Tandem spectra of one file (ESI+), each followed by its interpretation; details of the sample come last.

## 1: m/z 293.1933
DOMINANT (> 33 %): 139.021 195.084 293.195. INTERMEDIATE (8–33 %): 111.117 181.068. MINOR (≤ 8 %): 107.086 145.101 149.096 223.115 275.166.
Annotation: Ion formula C18H29OS+; adduct and structure open. Estimated probability 0.99. Elutes at 7.2 min.

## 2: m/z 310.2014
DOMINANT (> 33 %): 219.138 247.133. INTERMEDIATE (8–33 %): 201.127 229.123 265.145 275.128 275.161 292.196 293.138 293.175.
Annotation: Likely formula C17H24O4 ([M+NH4]+, ion C17H28NO4+). Estimated probability 0.99. Elutes at 7.4 min.

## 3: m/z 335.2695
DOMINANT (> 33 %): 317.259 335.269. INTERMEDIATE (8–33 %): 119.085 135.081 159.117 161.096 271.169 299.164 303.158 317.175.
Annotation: Ion formula C20H35N2O2+; adduct and structure open. Estimated probability 0.97. Elutes at 7.4 min.

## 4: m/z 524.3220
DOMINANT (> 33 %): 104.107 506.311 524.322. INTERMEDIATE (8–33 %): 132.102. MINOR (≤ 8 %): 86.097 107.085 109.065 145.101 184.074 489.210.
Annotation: Ion formula probably C28H46NO8+. Estimated probability 0.84. Elutes at 7.4 min.

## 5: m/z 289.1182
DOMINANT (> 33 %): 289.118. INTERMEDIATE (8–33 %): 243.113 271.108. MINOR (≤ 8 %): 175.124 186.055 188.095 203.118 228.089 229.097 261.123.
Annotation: Likely formula C15H16N2O4 ([M+H]+, ion C15H17N2O4+). Estimated probability 0.98. Elutes at 7.5 min.

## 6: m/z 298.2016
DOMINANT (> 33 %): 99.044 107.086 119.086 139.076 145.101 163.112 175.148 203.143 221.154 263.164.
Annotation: Ion formula C16H28NO4+; adduct and structure open. Estimated probability 1.00. Elutes at 7.6 min.

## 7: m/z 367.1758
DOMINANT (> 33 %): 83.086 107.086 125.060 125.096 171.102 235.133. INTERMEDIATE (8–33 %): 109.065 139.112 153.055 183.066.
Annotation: Likely formula C19H26O7 ([M+H]+, ion C19H27O7+). Estimated probability 0.78. Elutes at 7.6 min.

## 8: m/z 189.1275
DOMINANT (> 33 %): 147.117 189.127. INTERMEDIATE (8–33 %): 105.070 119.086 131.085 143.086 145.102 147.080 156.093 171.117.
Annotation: Ion formula C13H17O+; adduct and structure open. Estimated probability 1.00. Elutes at 7.7 min.

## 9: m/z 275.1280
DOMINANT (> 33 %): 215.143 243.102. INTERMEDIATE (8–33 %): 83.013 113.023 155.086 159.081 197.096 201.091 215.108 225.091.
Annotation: Ion formula C16H19O4+; adduct and structure open. Estimated probability 1.00. Elutes at 7.7 min.

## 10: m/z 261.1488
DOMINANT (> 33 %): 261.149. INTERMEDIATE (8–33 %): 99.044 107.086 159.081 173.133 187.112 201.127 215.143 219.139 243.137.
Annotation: Ion formula C16H21O3+; adduct and structure open. Estimated probability 1.00. Elutes at 7.7 min.

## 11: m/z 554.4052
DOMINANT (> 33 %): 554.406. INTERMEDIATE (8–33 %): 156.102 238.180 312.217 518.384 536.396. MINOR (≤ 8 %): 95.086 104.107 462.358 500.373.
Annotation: Likely formula C31H55NO7 ([M+H]+, ion C31H56NO7+). Estimated probability 0.87. Elutes at 7.9 min.

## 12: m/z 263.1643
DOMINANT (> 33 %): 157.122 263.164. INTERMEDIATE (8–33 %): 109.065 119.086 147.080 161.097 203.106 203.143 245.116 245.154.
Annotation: Ion formula C16H23O3+; adduct and structure open. Estimated probability 1.00. Elutes at 7.9 min.

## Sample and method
Source given for the study: Ocean Environmental Samples
MS platform: Q Exactive
Run details: method: Q Exactive
Dataset: 220420 EcoHABMBARI0421 EnvMetabOrbi
Keywords: Ocean
Repository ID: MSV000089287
